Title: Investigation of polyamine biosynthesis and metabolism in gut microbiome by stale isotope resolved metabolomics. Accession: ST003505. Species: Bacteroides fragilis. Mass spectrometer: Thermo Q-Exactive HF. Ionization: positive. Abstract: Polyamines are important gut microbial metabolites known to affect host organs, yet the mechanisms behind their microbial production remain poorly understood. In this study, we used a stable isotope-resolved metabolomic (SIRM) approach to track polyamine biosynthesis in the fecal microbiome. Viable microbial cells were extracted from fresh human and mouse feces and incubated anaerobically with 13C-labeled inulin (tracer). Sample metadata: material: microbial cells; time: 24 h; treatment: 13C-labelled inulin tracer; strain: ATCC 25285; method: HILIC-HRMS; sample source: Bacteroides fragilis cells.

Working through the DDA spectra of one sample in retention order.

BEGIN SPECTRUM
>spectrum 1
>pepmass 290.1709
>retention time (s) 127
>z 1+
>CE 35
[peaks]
[58.0659, 13](C3H8N+) [70.0658, 12](C4H8N+) [72.0815, 79](C4H10N+) [74.0607, 19](C3H8NO+) [84.0449, 9](C4H6NO+)
[86.0970, 67](C5H12N+) [102.0555, 12](C4H8NO2+ (loss of C8H16N2O3)) [118.0867, 9](C5H12NO2+ (loss of C7H12N2O3)) [120.0658, 15](C4H10NO3+ (loss of C8H14N2O2)) [129.1023, 12](C6H13N2O+ (loss of C6H11NO4))
[130.0502, 10](C5H8NO3+ (loss of C7H16N2O2)) [131.0816, 30](C5H11N2O2+ (loss of C7H13NO3)) [132.1020, 15](C6H14NO2+ (loss of C6H10N2O3)) [143.1180, 100](C7H15N2O+ (loss of C5H9NO4)) [148.0603, 11](C5H10NO4+ (loss of C7H14N2O))
[159.0763, 19](C6H11N2O3+ (loss of C6H13NO2)) [171.1129, 17](C8H15N2O2+ (loss of C4H9NO3)) [173.0923, 22](C7H13N2O3+ (loss of C5H11NO2)) [173.1285, 37](C8H17N2O2+ (loss of C4H7NO3)) [201.0871, 9](C8H13N2O4+ (loss of C4H11NO))
[201.1234, 10](C9H17N2O3+ (loss of C3H7NO2)) [272.1602, 10](C12H22N3O4+ (loss of H2O))
END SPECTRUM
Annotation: Likely formula C12H23N3O5 ([M+H]+, ion C12H24N3O5+). Estimated probability 0.96.
Structure candidates for C12H23N3O5 [M+H]+, most likely first: Gly-Thr-Ile, CCC(C)C(NC(=O)C(NC(=O)CN)C(C)O)C(=O)O 0.08 | Ser-Ala-Ile, CCC(C)C(NC(=O)C(C)NC(=O)C(N)CO)C(=O)O 0.04 | Gly-Ile-Thr, CCC(C)C(NC(=O)CN)C(=O)NC(C(=O)O)C(C)O 0.04 | other 0.84

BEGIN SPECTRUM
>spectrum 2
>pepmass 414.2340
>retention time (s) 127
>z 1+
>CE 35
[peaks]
[70.0658, 100](C4H8N+) [72.0814, 16](C4H10N+) [86.0606, 9](C4H8NO+) [86.0970, 20](C5H12N+) [110.0716, 10](C5H8N3+)
[119.0858, 96](C9H11+) [127.0867, 72](C6H11N2O+) [132.0656, 8](C5H10NO3+) [135.0805, 7](C9H11O+) [141.1023, 7](C7H13N2O+)
[143.1179, 17](C7H15N2O+) [147.0765, 16](C5H11N2O3+) [155.0815, 58](C7H11N2O2+) [169.0972, 8](C8H13N2O2+) [171.0763, 8](C7H11N2O3+)
[171.1128, 7](C8H15N2O2+) [187.1077, 44](C8H15N2O3+) [226.1185, 9](C10H16N3O3+ (loss of C8H16N2O3)) [227.1027, 8](C10H15N2O4+ (loss of C8H17N3O2)) [229.1546, 7](C11H21N2O3+ (loss of C7H11N3O3))
[244.1292, 82](C10H18N3O4+ (loss of C8H14N2O2)) [260.1252, 7](C10H18N3O5+ (loss of C8H14N2O))
END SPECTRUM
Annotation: Likely formula C18H31N5O6 ([M+H]+, ion C18H32N5O6+). Class: Polypeptides. Estimated probability 0.99.

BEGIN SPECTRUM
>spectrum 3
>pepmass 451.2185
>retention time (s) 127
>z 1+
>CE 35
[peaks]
[70.0658, 79](C4H8N+) [72.0814, 6](C4H10N+) [84.0814, 4](C5H10N+) [86.0970, 7](C5H12N+) [87.0559, 3]
[110.0716, 7](C5H8N3+) [116.0709, 3] [120.0810, 21](C8H10N+) [129.1024, 4](C6H13N2O+) [162.0912, 5](C10H12NO+)
[199.1074, 6](C9H15N2O3+) [203.1028, 4](C8H15N2O4+) [207.1128, 31](C11H15N2O2+) [217.1182, 100](C9H17N2O4+) [218.1222, 4]
[235.1076, 3]
END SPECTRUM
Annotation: Likely formula C21H30N4O7 ([M+H]+, ion C21H31N4O7+). Class: Polypeptides. Estimated probability 0.98.
Structure candidates for C21H30N4O7 [M+H]+, most likely first: CC(O)C(NC(=O)C1CCCN1C(=O)C(Cc1ccccc1)NC(=O)C(N)CO)C(=O)O (in silico) 0.22 | other 0.78

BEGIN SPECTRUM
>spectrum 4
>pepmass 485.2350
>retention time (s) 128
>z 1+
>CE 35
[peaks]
[70.0658, 100](C4H8N+) [84.0814, 10](C5H10N+) [86.0606, 19](C4H8NO+) [86.0970, 37](C5H12N+) [102.0918, 30](C5H12NO+)
[110.0716, 36](C5H8N3+) [127.0866, 18](C6H11N2O+) [129.1024, 13](C6H13N2O+) [143.0815, 10](C6H11N2O2+) [155.0815, 25](C7H11N2O2+)
[156.0768, 64](C6H10N3O2+) [171.0764, 27](C7H11N2O3+) [184.1696, 21](C11H22NO+) [187.1077, 83](C8H15N2O3+) [189.0870, 16](C7H13N2O4+)
[217.0819, 10](C8H13N2O5+) [226.1183, 12](C10H16N3O3+) [244.1291, 23](C10H18N3O4+) [244.1655, 26](C11H22N3O3+) [260.1241, 19](C10H18N3O5+)
[269.1608, 12] [357.1767, 58](C15H25N4O6+ (loss of C5H8N2O2))
END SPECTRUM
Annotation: Likely formula C20H32N6O8 ([M+H]+, ion C20H33N6O8+). Class: Polypeptides. Estimated probability 0.91.

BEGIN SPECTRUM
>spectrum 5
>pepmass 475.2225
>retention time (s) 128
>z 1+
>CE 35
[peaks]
[56.0503, 4](C3H6N+) [70.0658, 89](C4H8N+) [72.0815, 11](C4H10N+) [84.0813, 7](C5H10N+) [86.0970, 28](C5H12N+)
[89.0602, 4] [104.0532, 3] [110.0715, 4] [116.0709, 4] [127.0868, 4](C6H11N2O+)
[129.1024, 10](C6H13N2O+) [132.1021, 4] [155.0815, 3] [171.0764, 23](C7H11N2O3+) [183.1493, 6](C10H19N2O+)
[187.1077, 5](C8H15N2O3+) [201.1233, 6](C9H17N2O3+) [215.1389, 4] [219.0797, 12] [229.1191, 4](C10H17N2O4+)
[229.1546, 100](C11H21N2O3+) [230.1586, 6]
END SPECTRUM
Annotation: The ion is C20H35N4O7S+. Estimated probability 1.00.

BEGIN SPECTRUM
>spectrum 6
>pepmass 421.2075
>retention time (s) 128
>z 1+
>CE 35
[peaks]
[70.0658, 93](C4H8N+) [72.0815, 7](C4H10N+) [84.0814, 4] [86.0606, 3] [86.0970, 14](C5H12N+)
[110.0716, 5](C5H8N3+) [116.0710, 6](C5H10NO2+) [120.0810, 27](C8H10N+) [130.0500, 3] [136.0757, 3]
[177.1023, 23](C10H13N2O+) [199.1077, 7](C9H15N2O3+) [217.1183, 100](C9H17N2O4+) [218.1221, 5] [376.2584, 3]
END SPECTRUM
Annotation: Likely formula C20H28N4O6 ([M+H]+, ion C20H29N4O6+). Class: Polypeptides. Estimated probability 0.98.
Structure candidates for C20H28N4O6 [M+H]+, most likely first: CC(O)C(NC(=O)C1CCCN1C(=O)C(Cc1ccccc1)NC(=O)CN)C(=O)O (in silico) 0.20 | other 0.80

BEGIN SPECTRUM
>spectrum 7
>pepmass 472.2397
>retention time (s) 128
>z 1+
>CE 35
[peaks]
[70.0658, 100](C4H8N+) [72.0814, 12](C4H10N+) [84.0813, 9](C5H10N+) [86.0606, 5](C4H8NO+) [86.0969, 20](C5H12N+)
[110.0716, 6](C5H8N3+) [116.0708, 5](C5H10NO2+) [127.0867, 19](C6H11N2O+) [129.1024, 13](C6H13N2O+) [147.0765, 7](C5H11N2O3+)
[148.0605, 6](C5H10NO4+) [155.0815, 36](C7H11N2O2+) [156.0769, 6](C6H10N3O2+) [183.1129, 7](C9H15N2O2+) [187.1077, 18](C8H15N2O3+)
[201.1233, 15](C9H17N2O3+) [215.1391, 5](C10H19N2O3+) [226.1185, 6](C10H16N3O3+) [229.1546, 7](C11H21N2O3+) [244.1290, 82](C10H18N3O4+)
[244.1654, 6](C11H22N3O3+) [245.1326, 7]
END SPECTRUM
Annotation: The ion is C20H34N5O8+. Estimated probability 0.95.

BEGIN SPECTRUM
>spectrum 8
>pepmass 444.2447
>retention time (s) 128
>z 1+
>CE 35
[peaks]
[70.0658, 79](C4H8N+) [72.0814, 16](C4H10N+) [84.0449, 9](C4H6NO+) [84.0814, 6](C5H10N+) [86.0606, 7](C4H8NO+)
[86.0970, 32](C5H12N+) [101.0713, 5](C4H9N2O+) [102.0552, 7](C4H8NO2+) [110.0717, 6](C5H8N3+) [127.0868, 7](C6H11N2O+)
[129.1023, 8](C6H13N2O+) [130.0499, 17](C5H8NO3+) [143.0817, 5](C6H11N2O2+) [147.0764, 45](C5H11N2O3+) [155.0815, 8](C7H11N2O2+)
[173.1285, 17](C8H17N2O2+) [187.1078, 5](C8H15N2O3+) [215.1389, 10](C10H19N2O3+) [227.1026, 10](C10H15N2O4+) [229.1541, 5]
[244.1291, 100](C10H18N3O4+) [245.1327, 5]
END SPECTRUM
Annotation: Likely formula C19H33N5O7 ([M+H]+, ion C19H34N5O7+). Estimated probability 0.96.

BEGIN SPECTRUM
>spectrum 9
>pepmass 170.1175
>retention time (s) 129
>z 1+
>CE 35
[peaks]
[55.0550, 37](C4H7+ (loss of C5H9NO2)) [67.0549, 30](C5H7+ (loss of C4H9NO2)) [70.0658, 89](C4H8N+ (loss of C5H8O2)) [72.0450, 23](C3H6NO+ (loss of C6H10O)) [72.0814, 90](C4H10N+ (loss of C5H6O2))
[79.0548, 55](C6H7+ (loss of C3H9NO2)) [83.0609, 35] [83.0861, 54](C6H11+ (loss of C3H5NO2)) [86.0970, 56](C5H12N+ (loss of C4H4O2)) [93.0702, 50](C7H9+ (loss of C2H7NO2))
[97.1016, 97](C7H13+ (loss of C2H3NO2)) [107.0858, 97](C8H11+ (loss of CH5NO2)) [124.0760, 48](C7H10NO+ (loss of C2H6O)) [124.1122, 29](C8H14N+ (loss of CH2O2)) [125.0962, 100](C8H13O+ (loss of CH3NO))
[125.1074, 61] [135.0804, 83](C9H11O+ (loss of H2O + NH3)) [142.0862, 22](C7H12NO2+ (loss of C2H4)) [142.1229, 32](C8H16NO+ (loss of CO)) [143.1180, 30]
[153.0909, 32](C9H13O2+ (loss of NH3)) [170.1175, 71](C9H16NO2+ precursor)
END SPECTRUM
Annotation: The ion is C9H16NO2+. Estimated probability 0.98.

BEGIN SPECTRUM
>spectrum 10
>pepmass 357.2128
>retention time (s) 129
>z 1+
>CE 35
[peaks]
[70.0658, 100](C4H8N+) [72.0814, 25](C4H10N+) [84.0450, 16](C4H6NO+) [84.0813, 9](C5H10N+) [86.0970, 53](C5H12N+)
[110.0716, 22](C5H8N3+) [116.0709, 11](C5H10NO2+) [118.0865, 10](C5H12NO2+) [127.0868, 20](C6H11N2O+) [129.1024, 17](C6H13N2O+)
[130.0500, 14](C5H8NO3+) [133.0609, 9](C4H9N2O3+) [147.0764, 23](C5H11N2O3+) [155.0815, 27](C7H11N2O2+) [156.0767, 19](C6H10N3O2+)
[183.1129, 12](C9H15N2O2+ (loss of C7H14N2O3)) [183.1492, 20](C10H19N2O+ (loss of C6H10N2O4)) [187.1078, 35](C8H15N2O3+ (loss of C8H14N2O2)) [211.1077, 10](C10H15N2O3+ (loss of C6H14N2O2)) [229.1185, 10](C10H17N2O4+ (loss of C6H12N2O))
[229.1550, 10](C11H21N2O3+ (loss of C5H8N2O2)) [244.1292, 57](C10H18N3O4+ (loss of C6H11NO))
END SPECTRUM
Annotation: Likely formula C16H28N4O5 ([M+H]+, ion C16H29N4O5+). Estimated probability 1.00.

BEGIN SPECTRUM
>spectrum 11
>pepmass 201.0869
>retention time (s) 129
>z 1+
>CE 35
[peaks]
[72.0815, 8](C4H10N+ (loss of C4H3NO4)) [84.0450, 100](C4H6NO+ (loss of C4H7NO3)) [84.0813, 6] [86.0970, 12](C5H12N+ (loss of C3HNO4)) [90.0555, 81](C3H8NO2+ (loss of C5H5NO2))
[98.9846, 3] [110.0602, 5](C6H8NO+ (loss of C2H5NO3)) [154.0864, 4] [155.0815, 34](C7H11N2O2+ (loss of CH2O2)) [155.1180, 6]
[156.1019, 4] [173.1285, 7] [183.0762, 6](C8H11N2O3+ (loss of H2O)) [201.0870, 26](C8H13N2O4+ precursor)
END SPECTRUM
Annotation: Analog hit: Pyroglutamylvaline | CC(C)C(NC(=O)C1CCC(=O)N1)C(=O)O | [M+H]+ | delta -28.0313 | -C2H4. So [M+H]+ of C8H12N2O4. The formula is firmer than the structure.

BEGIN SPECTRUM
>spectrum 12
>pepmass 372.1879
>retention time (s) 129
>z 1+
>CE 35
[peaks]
[70.0658, 100](C4H8N+) [72.0815, 14](C4H10N+) [84.0450, 27](C4H6NO+) [84.0813, 18](C5H10N+) [86.0970, 72](C5H12N+)
[102.0553, 11](C4H8NO2+) [110.0717, 14](C5H8N3+) [127.0868, 70](C6H11N2O+) [129.0661, 17](C5H9N2O2+) [129.1024, 23](C6H13N2O+)
[130.0500, 18](C5H8NO3+) [130.0863, 11](C6H12NO2+) [132.1021, 28](C6H14NO2+) [141.1024, 14](C7H13N2O+) [147.0765, 22](C5H11N2O3+)
[148.0605, 15](C5H10NO4+) [155.0815, 73](C7H11N2O2+) [169.0972, 14](C8H13N2O2+) [185.0558, 38](C7H9N2O4+ (loss of C8H17N3O2)) [197.1285, 25](C10H17N2O2+ (loss of C5H9N3O4))
[226.1186, 32](C10H16N3O3+ (loss of C5H10N2O3)) [244.1293, 20](C10H18N3O4+ (loss of C5H8N2O2))
END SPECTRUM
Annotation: Likely formula C15H25N5O6 ([M+H]+, ion C15H26N5O6+). Class: Polypeptides. Estimated probability 0.95.

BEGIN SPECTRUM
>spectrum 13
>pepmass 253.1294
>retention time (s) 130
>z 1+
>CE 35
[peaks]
[60.0452, 6](C2H6NO+ (loss of C9H11N3O2)) [70.0658, 17](C4H8N+ (loss of C7H9N3O3)) [110.0716, 100](C5H8N3+ (loss of C6H9NO3)) [116.0708, 9](C5H10NO2+ (loss of C6H7N3O)) [120.0810, 27](C8H10N+ (loss of C3H7N3O3))
[136.0758, 4] [156.0768, 37](C6H10N3O2+ (loss of C5H7NO)) [162.1027, 3] [166.0611, 3] [166.0863, 17](C9H12NO2+ (loss of C2H5N3O))
[193.1334, 3] [207.1130, 9] [235.1189, 55](C11H15N4O2+ (loss of H2O)) [253.1309, 11](C11H17N4O3+ precursor)
END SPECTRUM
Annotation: The ion is C11H17N4O3+. Class: Carboxylic acids and derivatives. Estimated probability 1.00.

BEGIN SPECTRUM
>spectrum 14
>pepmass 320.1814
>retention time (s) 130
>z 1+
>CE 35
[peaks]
[70.0658, 47](C4H8N+) [72.0814, 45](C4H10N+) [74.0607, 11](C3H8NO+) [81.0705, 7](C6H9+) [84.0450, 7](C4H6NO+)
[84.0813, 7](C5H10N+) [86.0970, 47](C5H12N+) [101.0715, 9](C4H9N2O+) [110.0715, 10](C5H8N3+) [116.0709, 25](C5H10NO2+)
[120.0811, 27](C8H10N+) [127.0868, 21](C6H11N2O+ (loss of C7H15NO5)) [129.1024, 7](C6H13N2O+ (loss of C7H13NO5)) [143.1179, 28](C7H15N2O+ (loss of C6H11NO5)) [150.0585, 8]
[173.0925, 8](C7H13N2O3+ (loss of C6H13NO3)) [173.1285, 100](C8H17N2O2+ (loss of C5H9NO4)) [177.1024, 9](C10H13N2O+ (loss of C3H13NO5)) [187.1077, 12](C8H15N2O3+ (loss of C5H11NO3)) [187.1441, 14](C9H19N2O2+ (loss of C4H7NO4))
[201.1232, 12](C9H17N2O3+ (loss of C4H9NO3)) [202.2311, 10]
END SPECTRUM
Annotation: Likely formula C13H25N3O6 ([M+H]+, ion C13H26N3O6+). Estimated probability 0.90.
Structure candidates for C13H25N3O6 [M+H]+, most likely first: Ser-Leu-Thr, CC(C)CC(NC(=O)C(N)CO)C(=O)NC(C(=O)O)C(C)O 0.30 | Ser-Ile-Thr, CCC(C)C(NC(=O)C(N)CO)C(=O)NC(C(=O)O)C(C)O 0.12 | other 0.58

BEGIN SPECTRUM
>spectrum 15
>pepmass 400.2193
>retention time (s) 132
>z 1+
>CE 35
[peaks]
[70.0658, 100](C4H8N+) [72.0815, 19](C4H10N+) [84.0813, 16](C5H10N+) [86.0606, 8](C4H8NO+) [86.0970, 18](C5H12N+)
[110.0716, 21](C5H8N3+) [116.0709, 8](C5H10NO2+) [127.0868, 31](C6H11N2O+) [129.1024, 14](C6H13N2O+) [155.0815, 43](C7H11N2O2+)
[156.0769, 25](C6H10N3O2+) [157.0497, 11](C7H9O4+) [169.1336, 8](C9H17N2O+) [170.0926, 7](C7H12N3O2+) [173.0922, 10](C7H13N2O3+)
[187.1073, 9](C8H15N2O3+) [215.1392, 8](C10H19N2O3+ (loss of C7H11N3O3)) [229.1545, 9](C11H21N2O3+ (loss of C6H9N3O3)) [235.1185, 6](C10H19O6+ (loss of C7H11N5)) [244.1290, 15](C10H18N3O4+ (loss of C7H12N2O2))
[254.1502, 7](C12H20N3O3+ (loss of C5H10N2O3)) [296.2951, 6]
END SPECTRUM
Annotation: Likely formula C17H29N5O6 ([M+H]+, ion C17H30N5O6+). Class: Polypeptides. Estimated probability 0.93.

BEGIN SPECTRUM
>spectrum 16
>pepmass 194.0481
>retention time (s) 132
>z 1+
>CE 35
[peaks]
[58.9958, 9](C2H3S+ (loss of C4H9NO4)) [70.0658, 16](C4H8N+ (loss of C2H4O4S)) [71.0737, 9] [72.0815, 100](C4H10N+ (loss of C2H2O4S)) [76.0222, 63](C2H6NS+ (loss of C4H6O4))
[84.0451, 13](C4H6NO+ (loss of C2H6O3S)) [84.0815, 8](C5H10N+ (loss of CH2O4S)) [87.0446, 8](C4H7O2+ (loss of C2H5NO2S)) [91.0547, 11] [105.0009, 9](C3H5O2S+ (loss of C3H7NO2))
[120.0811, 18] [122.0273, 62](C3H8NO2S+ (loss of C3H4O2)) [123.0112, 45](C3H7O3S+ (loss of C3H5NO)) [125.0712, 13] [130.0323, 12](C5H8NOS+ (loss of CH2O2 + H2O))
[130.0499, 9](C5H8NO3+ (loss of CH4OS)) [135.0443, 37] [147.0806, 15] [148.0427, 50](C5H10NO2S+ (loss of CH2O2)) [148.0758, 11]
[166.0867, 15] [177.1021, 7]
END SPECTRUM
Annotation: Likely formula C6H11NO4S ([M+H]+, ion C6H12NO4S+). Class: Carboxylic acids and derivatives. Estimated probability 0.80.
Structure candidates for C6H11NO4S [M+H]+, most likely first: Lactoylcysteine, CC(O)C(=O)NC(CS)C(=O)O 0.21 | other 0.79

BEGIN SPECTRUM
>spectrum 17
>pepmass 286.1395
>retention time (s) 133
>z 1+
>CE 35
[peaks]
[70.0658, 74](C4H8N+) [72.0815, 12](C4H10N+) [86.0970, 13](C5H12N+) [110.0717, 4](C5H8N3+ (loss of C7H12O5)) [116.0709, 20](C5H10NO2+ (loss of C7H10N2O3))
[127.0868, 100](C6H11N2O+ (loss of C6H9NO4)) [132.0656, 4](C5H10NO3+ (loss of C7H10N2O2)) [143.1179, 7](C7H15N2O+ (loss of C5H5NO4)) [155.0452, 4] [155.0815, 44](C7H11N2O2+ (loss of C5H9NO3))
[173.0921, 3] [183.1130, 4] [187.1078, 3] [229.1185, 3] [229.1547, 11]
END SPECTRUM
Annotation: The ion is C12H20N3O5+. Class: Carboxylic acids and derivatives. May be an in-source fragment. Estimated probability 1.00.

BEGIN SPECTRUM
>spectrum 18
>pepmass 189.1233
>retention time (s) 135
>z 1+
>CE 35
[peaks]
[55.0551, 5](C4H7+ (loss of C4H10N2O3)) [69.0706, 3] [70.0658, 8](C4H8N+ (loss of C4H9NO3)) [71.0692, 5] [72.0814, 50](C4H10N+ (loss of C4H7NO3))
[84.0450, 6](C4H6NO+ (loss of C4H11NO2)) [86.0606, 38](C4H8NO+ (loss of C4H9NO2)) [86.0970, 100](C5H12N+ (loss of C3H5NO3)) [97.1018, 6](C7H13+ (loss of CH4N2O3)) [98.0606, 3]
[116.0709, 9](C5H10NO2+ (loss of C3H7NO)) [118.0865, 21](C5H12NO2+ (loss of C3H5NO)) [125.0964, 4] [126.0554, 3] [130.0500, 15](C5H8NO3+ (loss of C3H9N))
[132.1020, 27](C6H14NO2+ (loss of C2H3NO)) [142.1228, 6] [143.1180, 30](C7H15N2O+ (loss of CH2O2)) [144.1020, 9](C7H14NO2+ (loss of CH3NO)) [149.0235, 3]
[189.1236, 7](C8H17N2O3+ precursor)
END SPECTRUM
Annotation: Likely formula C8H16N2O3 ([M+H]+, ion C8H17N2O3+). Estimated probability 0.98.

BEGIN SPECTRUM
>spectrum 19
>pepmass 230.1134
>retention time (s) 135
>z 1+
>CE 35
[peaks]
[70.0658, 46](C4H8N+ (loss of C5H8N2O4)) [72.0814, 13](C4H10N+ (loss of C5H6N2O4)) [84.0449, 11](C4H6NO+ (loss of C5H10N2O3)) [86.0970, 20](C5H12N+ (loss of C4H4N2O4)) [90.0555, 4](C3H8NO2+ (loss of C6H8N2O2))
[113.0712, 3](C5H9N2O+ (loss of C4H7NO3)) [115.0868, 6](C5H11N2O+ (loss of C4H5NO3)) [116.0709, 29](C5H10NO2+ (loss of C4H6N2O2)) [118.0865, 8](C5H12NO2+ (loss of C4H4N2O2)) [120.0658, 3](C4H10NO3+ (loss of C5H6N2O))
[126.0551, 5](C6H8NO2+ (loss of C3H8N2O2)) [139.0866, 4](C7H11N2O+ (loss of C2H5NO3)) [140.0707, 5](C7H10NO2+ (loss of C2H6N2O2)) [141.0660, 4](C6H9N2O2+ (loss of C3H7NO2)) [159.0765, 8](C6H11N2O3+ (loss of C3H5NO))
[181.0972, 7] [183.1128, 14] [184.0427, 24] [184.1081, 16](C8H14N3O2+ (loss of CH2O2)) [212.0379, 3]
[212.1027, 4](C9H14N3O3+ (loss of H2O)) [230.1135, 100](C9H16N3O4+ precursor)
END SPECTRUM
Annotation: The ion is C9H16N3O4+. Estimated probability 0.98.

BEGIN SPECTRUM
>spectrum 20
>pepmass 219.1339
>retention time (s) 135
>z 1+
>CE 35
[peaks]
[60.0452, 21](C2H6NO+ (loss of C7H13NO3)) [70.0658, 20](C4H8N+ (loss of C5H11NO4)) [71.0691, 9] [72.0814, 100](C4H10N+ (loss of C5H9NO4)) [74.0607, 73](C3H8NO+ (loss of C6H11NO3))
[84.0450, 48](C4H6NO+ (loss of C5H13NO3)) [86.0970, 82](C5H12N+ (loss of C4H7NO4)) [90.0555, 53](C3H8NO2+ (loss of C6H11NO2)) [102.0553, 12](C4H8NO2+ (loss of C5H11NO2)) [118.0865, 22](C5H12NO2+ (loss of C4H7NO2))
[120.0658, 12](C4H10NO3+ (loss of C5H9NO)) [127.0391, 14](C6H7O3+ (loss of C3H12N2O)) [130.0500, 37](C5H8NO3+ (loss of C4H11NO)) [132.1020, 25](C6H14NO2+ (loss of C3H5NO2)) [148.0604, 21](C5H10NO4+ (loss of C4H9N))
[155.0816, 10](C7H11N2O2+ (loss of C2H8O2)) [156.0655, 25](C7H10NO3+ (loss of C2H9NO)) [173.1285, 36](C8H17N2O2+ (loss of CH2O2)) [201.0870, 16] [201.1233, 10](C9H17N2O3+ (loss of H2O))
[202.0710, 15] [219.1338, 23](C9H19N2O4+ precursor)
END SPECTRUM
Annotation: Likely formula C9H18N2O4 ([M+H]+, ion C9H19N2O4+). Class: Carboxylic acids and derivatives. Estimated probability 0.94.
Structure candidates for C9H18N2O4 [M+H]+, most likely first: Ser-Ile, CCC(C)C(NC(=O)C(N)CO)C(=O)O 0.08 | Serylleucine, CC(C)CC(NC(=O)C(N)CO)C(=O)O 0.05 | other 0.87

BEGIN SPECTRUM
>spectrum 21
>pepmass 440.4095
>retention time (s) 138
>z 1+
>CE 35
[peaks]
[62.0608, 9](C2H8NO+) [70.0658, 41](C4H8N+) [72.0815, 4](C4H10N+) [81.0704, 4] [84.0813, 7](C5H10N+)
[85.0653, 8](C5H9O+) [86.0970, 4](C5H12N+) [102.0917, 22](C5H12NO+) [110.0716, 6] [123.1170, 8](C9H15+)
[127.0867, 9] [147.0765, 4] [155.0817, 8] [169.1335, 7] [187.1076, 3]
[244.1291, 15] [283.2630, 74](C18H35O2+ (loss of C9H19NO)) [284.2667, 5] [300.2899, 17](C18H38NO2+ (loss of C9H16O)) [340.3208, 100](C21H42NO2+ (loss of C6H12O))
[341.3241, 9] [440.4095, 76](C27H54NO3+ precursor)
END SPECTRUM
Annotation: Likely formula C27H53NO3 ([M+H]+, ion C27H54NO3+). Estimated probability 0.93.
Structure candidates for C27H53NO3 [M+H]+, most likely first: CCCCCCCCCCCCCCCC(=O)OCCN1C(C)(C)CC(O)CC1(C)C (in silico) 0.20 | other 0.80

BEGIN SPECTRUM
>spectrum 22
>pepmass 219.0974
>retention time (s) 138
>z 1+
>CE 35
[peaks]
[60.0451, 17](C2H6NO+ (loss of C6H9NO4)) [70.0658, 38](C4H8N+ (loss of C4H7NO5)) [71.0692, 19] [72.0814, 100](C4H10N+ (loss of C4H5NO5)) [74.0607, 71](C3H8NO+ (loss of C5H7NO4))
[84.0450, 86](C4H6NO+ (loss of C4H9NO4)) [86.0970, 74](C5H12N+ (loss of C3H3NO5)) [90.0555, 97](C3H8NO2+ (loss of C5H7NO3)) [102.0554, 18](C4H8NO2+ (loss of C4H7NO3)) [118.0865, 20](C5H12NO2+ (loss of C3H3NO3))
[120.0658, 13](C4H10NO3+ (loss of C4H5NO2)) [127.0390, 18](C6H7O3+ (loss of C2H8N2O2)) [130.0500, 63](C5H8NO3+ (loss of C3H7NO2)) [132.1021, 16](C6H14NO2+ (loss of C2HNO3)) [148.0605, 39](C5H10NO4+ (loss of C3H5NO))
[155.0815, 20](C7H11N2O2+ (loss of CH2O2 + H2O)) [156.0656, 54](C7H10NO3+ (loss of CH5NO2)) [173.1285, 31] [201.0869, 29](C8H13N2O4+ (loss of H2O)) [201.1232, 13]
[202.0709, 29](C8H12NO5+ (loss of NH3)) [219.0975, 23](C8H15N2O5+ precursor)
END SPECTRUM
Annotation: Likely formula C8H14N2O5 ([M+H]+, ion C8H15N2O5+). Class: Carboxylic acids and derivatives. Estimated probability 0.95.
Structure candidates for C8H14N2O5 [M+H]+, most likely first: CC(NC(=O)CCC(N)C(=O)O)C(=O)O 0.10 | other 0.90

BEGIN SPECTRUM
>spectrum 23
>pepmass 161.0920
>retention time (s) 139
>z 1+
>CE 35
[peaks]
[56.0502, 9](C3H6N+ (loss of C3H7NO3)) [70.0659, 6](C4H8N+ (loss of C2H5NO3)) [72.0815, 63](C4H10N+ (loss of C2H3NO3)) [74.0244, 7](C2H4NO2+ (loss of C4H9NO)) [74.0607, 79](C3H8NO+ (loss of C3H5NO2))
[86.0606, 9](C4H8NO+ (loss of C2H5NO2)) [87.0446, 18](C4H7O2+ (loss of C2H6N2O)) [90.0555, 62](C3H8NO2+ (loss of C3H5NO)) [98.0605, 35](C5H8NO+ (loss of CH5NO2)) [102.0554, 100](C4H8NO2+ (loss of C2H5NO))
[114.0376, 6] [114.0551, 8](C5H8NO2+ (loss of CH5NO)) [114.0917, 11] [115.0870, 24](C5H11N2O+ (loss of CH2O2)) [116.0170, 6]
[116.0709, 34](C5H10NO2+ (loss of CH3NO)) [118.0865, 16](C5H12NO2+ (loss of HNCO)) [120.0658, 93](C4H10NO3+ (loss of C2H3N)) [126.0551, 14](C6H8NO2+ (loss of H2O + NH3)) [142.0865, 21]
[144.0656, 36](C6H10NO3+ (loss of NH3)) [161.0921, 21](C6H13N2O3+ precursor)
END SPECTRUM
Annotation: The ion is C6H13N2O3+. Class: Carboxylic acids and derivatives. Estimated probability 1.00.

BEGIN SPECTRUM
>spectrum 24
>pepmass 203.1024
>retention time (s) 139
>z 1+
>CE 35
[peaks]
[70.0658, 100](C4H8N+ (loss of C4H7NO4)) [72.0815, 6](C4H10N+ (loss of C4H5NO4)) [84.0450, 10](C4H6NO+ (loss of C4H9NO3)) [84.0813, 6](C5H10N+ (loss of C3H5NO4)) [85.0289, 6](C4H5O2+ (loss of C4H10N2O2))
[86.0606, 10](C4H8NO+ (loss of C4H7NO3)) [86.0970, 52](C5H12N+ (loss of C3H3NO4)) [90.0555, 4](C3H8NO2+ (loss of C5H7NO2)) [110.0602, 4] [116.0709, 14](C5H10NO2+ (loss of C3H5NO2))
[130.0499, 6](C5H8NO3+ (loss of C3H7NO)) [132.0657, 9](C5H10NO3+ (loss of C3H5NO)) [132.1020, 14](C6H14NO2+ (loss of C2HNO2)) [140.0705, 5](C7H10NO2+ (loss of CH5NO2)) [145.0495, 4]
[156.0656, 6](C7H10NO3+ (loss of CH5NO)) [156.1384, 3] [158.1177, 9] [170.0444, 4] [186.0874, 5]
[187.0712, 5](C7H11N2O4+ (loss of CH4)) [203.1025, 40](C8H15N2O4+ precursor)
END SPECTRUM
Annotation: Likely formula C8H14N2O4 ([M+H]+, ion C8H15N2O4+). Class: Carboxylic acids and derivatives. Estimated probability 0.94.

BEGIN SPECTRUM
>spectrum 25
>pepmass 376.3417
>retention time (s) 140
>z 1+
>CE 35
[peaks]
[57.0707, 42](C4H9+) [67.0550, 10](C5H7+) [69.0705, 9](C5H9+) [70.0658, 21] [71.0862, 48](C5H11+)
[81.0705, 29](C6H9+) [83.0862, 16](C6H11+) [85.1018, 29](C6H13+) [86.0969, 7] [95.0860, 45](C7H11+)
[97.1017, 26](C7H13+) [102.0918, 8] [109.1015, 23](C8H13+) [111.1171, 10](C8H15+) [123.1171, 18](C9H15+)
[137.1325, 7](C10H17+) [202.1074, 6] [267.2682, 26](C18H35O+ (loss of C3H11NO3)) [285.2784, 8] [313.3296, 7]
[341.3051, 100](C21H41O3+ (loss of H2O + NH3)) [342.3089, 7]
END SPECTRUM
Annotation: The ion is C21H46NO4+. Class: Glycerolipids. Estimated probability 1.00.
